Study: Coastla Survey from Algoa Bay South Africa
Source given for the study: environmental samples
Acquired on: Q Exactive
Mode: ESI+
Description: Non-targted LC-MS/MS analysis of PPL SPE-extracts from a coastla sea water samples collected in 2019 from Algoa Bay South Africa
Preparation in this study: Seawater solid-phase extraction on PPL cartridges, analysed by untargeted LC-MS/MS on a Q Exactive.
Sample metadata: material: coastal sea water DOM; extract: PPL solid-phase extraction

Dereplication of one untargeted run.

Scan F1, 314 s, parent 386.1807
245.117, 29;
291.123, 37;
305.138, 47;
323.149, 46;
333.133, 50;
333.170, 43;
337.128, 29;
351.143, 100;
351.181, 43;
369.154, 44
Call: Ion C18H28NO8+, likely [M+NH4]+ of C18H24O8; structure open.
Peaks: 369.154 C18H25O8+ (NH3 lost) | 351.143 C18H23O7+ (H2O + NH3 lost) | 337.128 C17H21O7+ (CH7NO lost) | 333.133 C18H21O6+ (2 H2O + NH3 lost) | 323.149 C17H23O6+ (CH5NO2 lost) | 305.138 C17H21O5+ (CH7NO3 lost) | 291.123 C16H19O5+ (C2H9NO3 lost) | 245.117 C15H17O3+

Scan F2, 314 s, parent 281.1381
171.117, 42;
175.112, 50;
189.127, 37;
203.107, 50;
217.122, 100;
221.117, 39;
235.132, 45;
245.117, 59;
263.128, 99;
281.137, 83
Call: Ion C15H21O5+, likely [M+H]+ of C15H20O5; structure open.
Peaks: 281.137 precursor | 263.128 C15H19O4+ (H2O lost) | 245.117 C15H17O3+ (2 H2O lost) | 235.132 C14H19O3+ (CH2O2 lost) | 221.117 C13H17O3+ (C2H4O2 lost) | 217.122 C14H17O2+ (CH2O2 + H2O lost) | 203.107 C13H15O2+ (C2H6O3 lost) | 189.127 C13H17O+ (C2H4O4 lost) | 171.117 C13H15+

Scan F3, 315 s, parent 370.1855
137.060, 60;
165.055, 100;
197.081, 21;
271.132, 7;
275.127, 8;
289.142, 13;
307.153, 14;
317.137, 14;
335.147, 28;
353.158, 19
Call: Ion C18H28NO7+, likely [M+NH4]+ of C18H24O7; structure open.
Peaks: 197.081 C10H13O4+ | 165.055 C9H9O3+ | 137.060 C8H9O2+

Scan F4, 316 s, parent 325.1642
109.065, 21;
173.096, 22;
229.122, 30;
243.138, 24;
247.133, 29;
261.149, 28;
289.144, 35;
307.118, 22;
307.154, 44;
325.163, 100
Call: Not annotated.

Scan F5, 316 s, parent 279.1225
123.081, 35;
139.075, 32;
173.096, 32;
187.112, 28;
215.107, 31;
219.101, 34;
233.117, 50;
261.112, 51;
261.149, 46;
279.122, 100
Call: Composition C15H19O5+; not identified further.
Peaks: 279.122 precursor | 261.112 C15H17O4+ (H2O lost) | 233.117 C14H17O3+ (CH2O2 lost) | 215.107 C14H15O2+ (CH2O2 + H2O lost) | 139.075 C8H11O2+

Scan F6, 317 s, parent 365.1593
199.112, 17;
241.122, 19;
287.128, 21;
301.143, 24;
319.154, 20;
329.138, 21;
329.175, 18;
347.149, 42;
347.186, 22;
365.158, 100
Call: Ion C19H25O7+, likely [M+H]+ of C19H24O7; structure open.
Peaks: 365.158 precursor | 347.149 C19H23O6+ (H2O lost) | 329.138 C19H21O5+ (2 H2O lost) | 319.154 C18H23O5+ (CH2O2 lost) | 301.143 C18H21O4+ (CH2O2 + H2O lost) | 287.128 C17H19O4+ (C2H6O3 lost) | 241.122 C16H17O2+ | 199.112 C14H15O+

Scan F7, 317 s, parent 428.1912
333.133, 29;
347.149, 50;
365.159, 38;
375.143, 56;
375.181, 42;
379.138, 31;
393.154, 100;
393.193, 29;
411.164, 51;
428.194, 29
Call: Ion C20H30NO9+, likely [M+NH4]+ of C20H26O9; structure open.
Peaks: 428.194 precursor | 411.164 C20H27O9+ (NH3 lost) | 393.154 C20H25O8+ (H2O + NH3 lost) | 365.159 C19H25O7+ (CH5NO2 lost) | 347.149 C19H23O6+ (CH7NO3 lost) | 333.133 C18H21O6+ (C2H9NO3 lost)

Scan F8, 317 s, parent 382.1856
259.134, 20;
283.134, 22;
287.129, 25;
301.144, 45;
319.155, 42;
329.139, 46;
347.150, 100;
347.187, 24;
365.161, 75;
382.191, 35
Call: Ion C19H28NO7+, likely [M+NH4]+ of C19H24O7; structure open.
Peaks: 365.161 C19H25O7+ (NH3 lost) | 347.150 C19H23O6+ (H2O + NH3 lost) | 329.139 C19H21O5+ (2 H2O + NH3 lost) | 319.155 C18H23O5+ (CH5NO2 lost) | 301.144 C18H21O4+ (CH7NO3 lost) | 287.129 C17H19O4+ (C2H9NO3 lost) | 283.134 C18H19O3+ (CH9NO4 lost) | 259.134 C16H19O3+

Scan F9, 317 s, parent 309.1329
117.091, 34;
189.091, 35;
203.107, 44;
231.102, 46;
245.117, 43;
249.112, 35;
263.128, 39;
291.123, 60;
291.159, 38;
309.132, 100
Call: Unknown.

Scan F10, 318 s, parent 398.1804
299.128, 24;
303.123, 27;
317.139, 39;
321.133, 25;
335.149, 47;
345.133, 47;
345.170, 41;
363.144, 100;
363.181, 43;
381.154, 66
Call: Ion C19H28NO8+, likely [M+NH4]+ of C19H24O8; structure open.
Peaks: 381.154 C19H25O8+ (NH3 lost) | 363.144 C19H23O7+ (H2O + NH3 lost) | 345.133 C19H21O6+ (2 H2O + NH3 lost) | 335.149 C18H23O6+ (CH5NO2 lost) | 321.133 C17H21O6+ (C2H7NO2 lost) | 317.139 C18H21O5+ (CH7NO3 lost) | 303.123 C17H19O5+ (C2H9NO3 lost) | 299.128 C18H19O4+ (CH9NO4 lost)

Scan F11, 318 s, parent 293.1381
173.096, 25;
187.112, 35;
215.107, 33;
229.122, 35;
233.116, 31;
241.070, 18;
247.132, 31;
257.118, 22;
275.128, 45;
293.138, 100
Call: Composition C16H21O5+; not identified further.
Peaks: 293.138 precursor | 275.128 C16H19O4+ (H2O lost) | 257.118 C16H17O3+ (2 H2O lost) | 247.132 C15H19O3+ (CH2O2 lost) | 229.122 C15H17O2+ (CH2O2 + H2O lost) | 215.107 C14H15O2+ (C2H6O3 lost)

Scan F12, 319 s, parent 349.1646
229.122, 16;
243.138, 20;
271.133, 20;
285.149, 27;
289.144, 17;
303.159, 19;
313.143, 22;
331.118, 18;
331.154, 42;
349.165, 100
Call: Composition C19H25O6+; not identified further.
Peaks: 349.165 precursor | 331.154 C19H23O5+ (H2O lost) | 313.143 C19H21O4+ (2 H2O lost) | 303.159 C18H23O4+ (CH2O2 lost) | 289.144 C17H21O4+ (C2H4O2 lost) | 285.149 C18H21O3+ (CH2O2 + H2O lost) | 271.133 C17H19O3+ (C2H6O3 lost) | 243.138 C16H19O2+ | 229.122 C15H17O2+

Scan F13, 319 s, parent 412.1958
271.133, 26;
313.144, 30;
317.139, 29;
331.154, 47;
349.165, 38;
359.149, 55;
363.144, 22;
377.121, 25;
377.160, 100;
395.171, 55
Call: Ion C20H30NO8+, likely [M+NH4]+ of C20H26O8; structure open.
Peaks: 395.171 C20H27O8+ (NH3 lost) | 377.160 C20H25O7+ (H2O + NH3 lost) | 363.144 C19H23O7+ (CH7NO lost) | 359.149 C20H23O6+ (2 H2O + NH3 lost) | 349.165 C19H25O6+ (CH5NO2 lost) | 331.154 C19H23O5+ (CH7NO3 lost) | 317.139 C18H21O5+ (C2H9NO3 lost) | 313.144 C19H21O4+ (CH9NO4 lost) | 271.133 C17H19O3+

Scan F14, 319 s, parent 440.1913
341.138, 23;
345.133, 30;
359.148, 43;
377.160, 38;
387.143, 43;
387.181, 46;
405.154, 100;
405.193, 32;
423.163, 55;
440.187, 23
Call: Ion C21H30NO9+, likely [M+NH4]+ of C21H26O9; structure open.
Peaks: 440.187 precursor | 405.154 C21H25O8+ (H2O + NH3 lost) | 377.160 C20H25O7+ (CH5NO2 lost) | 359.148 C20H23O6+ (CH7NO3 lost) | 345.133 C19H21O6+ (C2H9NO3 lost) | 341.138 C20H21O5+ (CH9NO4 lost)

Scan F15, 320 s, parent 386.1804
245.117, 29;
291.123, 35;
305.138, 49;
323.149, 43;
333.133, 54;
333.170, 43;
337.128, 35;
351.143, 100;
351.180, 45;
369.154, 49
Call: Ion C18H28NO8+, likely [M+NH4]+ of C18H24O8; structure open.
Peaks: 351.143 C18H23O7+ (H2O + NH3 lost) | 337.128 C17H21O7+ (CH7NO lost) | 333.133 C18H21O6+ (2 H2O + NH3 lost) | 323.149 C17H23O6+ (CH5NO2 lost) | 305.138 C17H21O5+ (CH7NO3 lost) | 291.123 C16H19O5+ (C2H9NO3 lost) | 245.117 C15H17O3+

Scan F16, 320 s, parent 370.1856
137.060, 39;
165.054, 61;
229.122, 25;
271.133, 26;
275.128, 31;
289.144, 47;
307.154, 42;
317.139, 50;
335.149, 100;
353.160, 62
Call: Ion C18H28NO7+, likely [M+NH4]+ of C18H24O7; structure open.
Peaks: 353.160 C18H25O7+ (NH3 lost) | 335.149 C18H23O6+ (H2O + NH3 lost) | 317.139 C18H21O5+ (2 H2O + NH3 lost) | 307.154 C17H23O5+ (CH5NO2 lost) | 289.144 C17H21O4+ (CH7NO3 lost) | 275.128 C16H19O4+ (C2H9NO3 lost) | 271.133 C17H19O3+ (CH9NO4 lost) | 229.122 C15H17O2+ | 165.054 C9H9O3+ | 137.060 C8H9O2+

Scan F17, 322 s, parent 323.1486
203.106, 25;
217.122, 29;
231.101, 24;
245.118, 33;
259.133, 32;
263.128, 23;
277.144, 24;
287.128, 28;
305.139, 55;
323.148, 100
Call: Composition C17H23O6+; not identified further.
Peaks: 323.148 precursor | 305.139 C17H21O5+ (H2O lost) | 287.128 C17H19O4+ (2 H2O lost) | 277.144 C16H21O4+ (CH2O2 lost) | 263.128 C15H19O4+ (C2H4O2 lost) | 259.133 C16H19O3+ (CH2O2 + H2O lost) | 245.118 C15H17O3+ (C2H6O3 lost) | 231.101 C14H15O3+ (C3H8O3 lost) | 217.122 C14H17O2+ | 203.106 C13H15O2+

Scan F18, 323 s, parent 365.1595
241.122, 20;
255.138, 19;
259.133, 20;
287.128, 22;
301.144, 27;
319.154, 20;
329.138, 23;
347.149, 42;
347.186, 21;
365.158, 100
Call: No annotation.

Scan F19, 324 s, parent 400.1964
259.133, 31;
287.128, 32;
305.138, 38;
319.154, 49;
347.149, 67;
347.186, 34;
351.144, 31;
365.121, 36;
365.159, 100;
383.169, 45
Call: Ion C19H30NO8+, likely [M+NH4]+ of C19H26O8; structure open.
Peaks: 365.159 C19H25O7+ (H2O + NH3 lost) | 351.144 C18H23O7+ (CH7NO lost) | 347.149 C19H23O6+ (2 H2O + NH3 lost) | 319.154 C18H23O5+ (CH7NO3 lost) | 305.138 C17H21O5+ (C2H9NO3 lost) | 287.128 C17H19O4+ | 259.133 C16H19O3+

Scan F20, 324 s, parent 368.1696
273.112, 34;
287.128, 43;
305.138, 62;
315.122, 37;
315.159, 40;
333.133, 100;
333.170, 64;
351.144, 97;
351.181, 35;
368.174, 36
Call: Ion C18H26NO7+, likely [M+NH4]+ of C18H22O7; structure open.
Peaks: 368.174 precursor | 351.144 C18H23O7+ (NH3 lost) | 333.133 C18H21O6+ (H2O + NH3 lost) | 315.122 C18H19O5+ (2 H2O + NH3 lost) | 305.138 C17H21O5+ (CH5NO2 lost) | 287.128 C17H19O4+ (CH7NO3 lost) | 273.112 C16H17O4+ (C2H9NO3 lost)

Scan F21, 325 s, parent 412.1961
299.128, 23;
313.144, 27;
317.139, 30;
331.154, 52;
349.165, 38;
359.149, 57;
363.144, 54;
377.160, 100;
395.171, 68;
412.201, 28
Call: Ion C20H30NO8+, likely [M+NH4]+ of C20H26O8; structure open.
Peaks: 412.201 precursor | 395.171 C20H27O8+ (NH3 lost) | 377.160 C20H25O7+ (H2O + NH3 lost) | 363.144 C19H23O7+ (CH7NO lost) | 359.149 C20H23O6+ (2 H2O + NH3 lost) | 349.165 C19H25O6+ (CH5NO2 lost) | 331.154 C19H23O5+ (CH7NO3 lost) | 317.139 C18H21O5+ (C2H9NO3 lost) | 313.144 C19H21O4+ (CH9NO4 lost) | 299.128 C18H19O4+

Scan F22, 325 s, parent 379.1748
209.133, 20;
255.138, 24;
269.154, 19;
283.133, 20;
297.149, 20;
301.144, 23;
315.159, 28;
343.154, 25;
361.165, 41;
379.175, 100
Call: Composition C20H27O7+; not identified further.
Peaks: 379.175 precursor | 361.165 C20H25O6+ (H2O lost) | 343.154 C20H23O5+ (2 H2O lost) | 315.159 C19H23O4+ (CH2O2 + H2O lost) | 301.144 C18H21O4+ (C2H6O3 lost) | 297.149 C19H21O3+ (CH6O4 lost) | 283.133 C18H19O3+ (C2H8O4 lost) | 269.154 C18H21O2+ | 255.138 C17H19O2+ | 209.133 C16H17+

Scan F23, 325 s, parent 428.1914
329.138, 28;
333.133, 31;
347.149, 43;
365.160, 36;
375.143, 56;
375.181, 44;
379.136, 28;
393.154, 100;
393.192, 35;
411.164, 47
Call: Ion C20H30NO9+, likely [M+NH4]+ of C20H26O9; structure open.
Peaks: 393.154 C20H25O8+ (H2O + NH3 lost) | 365.160 C19H25O7+ (CH5NO2 lost) | 347.149 C19H23O6+ (CH7NO3 lost) | 333.133 C18H21O6+ (C2H9NO3 lost) | 329.138 C19H21O5+ (CH9NO4 lost)

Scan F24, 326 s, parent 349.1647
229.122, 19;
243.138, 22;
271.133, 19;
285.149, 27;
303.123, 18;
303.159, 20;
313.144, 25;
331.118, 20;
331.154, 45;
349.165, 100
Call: Composition C19H25O6+; not identified further.
Peaks: 349.165 precursor | 331.154 C19H23O5+ (H2O lost) | 313.144 C19H21O4+ (2 H2O lost) | 303.159 C18H23O4+ (CH2O2 lost) | 303.123 C17H19O5+ (C2H6O lost) | 285.149 C18H21O3+ (CH2O2 + H2O lost) | 271.133 C17H19O3+ (C2H6O3 lost) | 243.138 C16H19O2+ | 229.122 C15H17O2+

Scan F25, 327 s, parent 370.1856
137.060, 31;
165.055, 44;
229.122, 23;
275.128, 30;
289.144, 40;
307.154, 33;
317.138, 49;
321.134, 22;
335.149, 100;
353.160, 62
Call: Ion C18H28NO7+, likely [M+NH4]+ of C18H24O7; structure open.
Peaks: 353.160 C18H25O7+ (NH3 lost) | 335.149 C18H23O6+ (H2O + NH3 lost) | 321.134 C17H21O6+ (CH7NO lost) | 317.138 C18H21O5+ (2 H2O + NH3 lost) | 307.154 C17H23O5+ (CH5NO2 lost) | 289.144 C17H21O4+ (CH7NO3 lost) | 275.128 C16H19O4+ (C2H9NO3 lost) | 229.122 C15H17O2+ | 165.055 C9H9O3+ | 137.060 C8H9O2+

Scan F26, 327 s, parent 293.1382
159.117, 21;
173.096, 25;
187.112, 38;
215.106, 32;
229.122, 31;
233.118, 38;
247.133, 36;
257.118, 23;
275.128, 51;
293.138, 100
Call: Composition C16H21O5+; not identified further.
Peaks: 293.138 precursor | 275.128 C16H19O4+ (H2O lost) | 257.118 C16H17O3+ (2 H2O lost) | 247.133 C15H19O3+ (CH2O2 lost) | 233.118 C14H17O3+ (C2H4O2 lost) | 229.122 C15H17O2+ (CH2O2 + H2O lost) | 215.106 C14H15O2+ (C2H6O3 lost)

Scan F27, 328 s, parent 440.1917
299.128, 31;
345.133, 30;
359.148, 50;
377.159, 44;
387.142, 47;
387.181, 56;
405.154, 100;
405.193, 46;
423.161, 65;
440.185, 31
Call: Ion C21H30NO9+, likely [M+NH4]+ of C21H26O9; structure open.
Peaks: 405.154 C21H25O8+ (H2O + NH3 lost) | 377.159 C20H25O7+ (CH5NO2 lost) | 359.148 C20H23O6+ (CH7NO3 lost) | 345.133 C19H21O6+ (C2H9NO3 lost) | 299.128 C18H19O4+

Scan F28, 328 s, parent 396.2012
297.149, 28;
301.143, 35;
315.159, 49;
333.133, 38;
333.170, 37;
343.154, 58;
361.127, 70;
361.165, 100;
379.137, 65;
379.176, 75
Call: Ion C20H30NO7+, likely [M+NH4]+ of C20H26O7; structure open.
Peaks: 379.176 C20H27O7+ (NH3 lost) | 361.165 C20H25O6+ (H2O + NH3 lost) | 343.154 C20H23O5+ (2 H2O + NH3 lost) | 333.170 C19H25O5+ (CH5NO2 lost) | 333.133 C18H21O6+ (C2H9NO lost) | 315.159 C19H23O4+ (CH7NO3 lost) | 301.143 C18H21O4+ (C2H9NO3 lost) | 297.149 C19H21O3+ (CH9NO4 lost)

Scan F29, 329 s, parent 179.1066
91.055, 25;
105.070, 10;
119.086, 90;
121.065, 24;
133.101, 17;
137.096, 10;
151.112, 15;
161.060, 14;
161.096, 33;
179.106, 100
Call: Composition C11H15O2+; not identified further.
Peaks: 179.106 precursor | 151.112 C10H15O+ (CO lost) | 137.096 C9H13O+ (C2H2O lost) | 121.065 C8H9O+ (C3H6O lost) | 119.086 C9H11+ (C2H4O2 lost) | 105.070 C8H9+ (C3H6O2 lost) | 91.055 C7H7+ (C4H8O2 lost)

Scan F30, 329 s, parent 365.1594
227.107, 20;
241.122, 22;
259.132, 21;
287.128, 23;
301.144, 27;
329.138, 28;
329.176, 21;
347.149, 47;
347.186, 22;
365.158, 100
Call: Composition C19H25O7+; not identified further.
Peaks: 365.158 precursor | 347.149 C19H23O6+ (H2O lost) | 329.138 C19H21O5+ (2 H2O lost) | 301.144 C18H21O4+ (CH2O2 + H2O lost) | 287.128 C17H19O4+ (C2H6O3 lost) | 241.122 C16H17O2+ | 227.107 C15H15O2+
